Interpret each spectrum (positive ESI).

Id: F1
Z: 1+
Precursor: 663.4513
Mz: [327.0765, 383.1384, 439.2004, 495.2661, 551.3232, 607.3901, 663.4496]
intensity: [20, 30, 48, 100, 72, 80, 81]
assignment: [null, "C22H24O4P+", null, "C30H40O4P+", null, "C38H56O4P+ (loss of C4H8)", "C42H64O4P+ precursor"]
Interpretation: Putatively Tris(2,4-di-tert-butylphenyl)phosphate (C42H63O4P, [M+H]+): CC(C)(C)c1ccc(OP(=O)(Oc2ccc(C(C)(C)C)cc2C(C)(C)C)Oc2ccc(C(C)(C)C)cc2C(C)(C)C)c(C(C)(C)C)c1. Observed at 2228 s.

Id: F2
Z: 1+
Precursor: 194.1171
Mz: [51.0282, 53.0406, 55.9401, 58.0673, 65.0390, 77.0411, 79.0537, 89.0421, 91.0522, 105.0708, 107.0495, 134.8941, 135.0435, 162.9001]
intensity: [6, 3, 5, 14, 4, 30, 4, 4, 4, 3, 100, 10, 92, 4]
assignment: [null, null, null, null, null, null, "C6H7+", null, null, null, "C7H7O+ (loss of C4H9NO)", null, "C8H7O2+ (loss of C3H9N)", null]
Interpretation: Ion formula C11H16NO2+; adduct and structure open. Observed at 1253 s.

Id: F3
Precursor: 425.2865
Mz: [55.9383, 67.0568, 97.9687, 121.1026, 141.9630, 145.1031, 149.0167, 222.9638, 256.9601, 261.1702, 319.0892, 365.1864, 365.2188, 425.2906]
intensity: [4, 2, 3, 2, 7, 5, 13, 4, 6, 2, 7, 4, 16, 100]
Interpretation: Unassigned. Observed at 1683 s.

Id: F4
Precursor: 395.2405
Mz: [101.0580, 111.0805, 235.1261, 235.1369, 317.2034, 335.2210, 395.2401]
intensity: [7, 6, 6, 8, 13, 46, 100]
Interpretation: Unknown. Observed at 1486 s.

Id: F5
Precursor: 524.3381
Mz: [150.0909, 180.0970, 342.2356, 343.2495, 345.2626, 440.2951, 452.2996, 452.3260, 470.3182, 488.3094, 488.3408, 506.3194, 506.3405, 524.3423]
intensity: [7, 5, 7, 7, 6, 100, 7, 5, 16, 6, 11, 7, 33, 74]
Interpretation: Unknown. Observed at 1292 s.

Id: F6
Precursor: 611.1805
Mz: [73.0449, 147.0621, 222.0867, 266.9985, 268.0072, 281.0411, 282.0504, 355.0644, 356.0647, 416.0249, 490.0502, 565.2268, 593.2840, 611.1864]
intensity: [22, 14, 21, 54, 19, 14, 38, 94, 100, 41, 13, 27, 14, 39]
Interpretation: Unassigned. Observed at 1050 s.

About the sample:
Source given for the study: vinegar
MS platform: Agilent 5977B,  TripleTOF5600
Material: commercial vinegar
Study: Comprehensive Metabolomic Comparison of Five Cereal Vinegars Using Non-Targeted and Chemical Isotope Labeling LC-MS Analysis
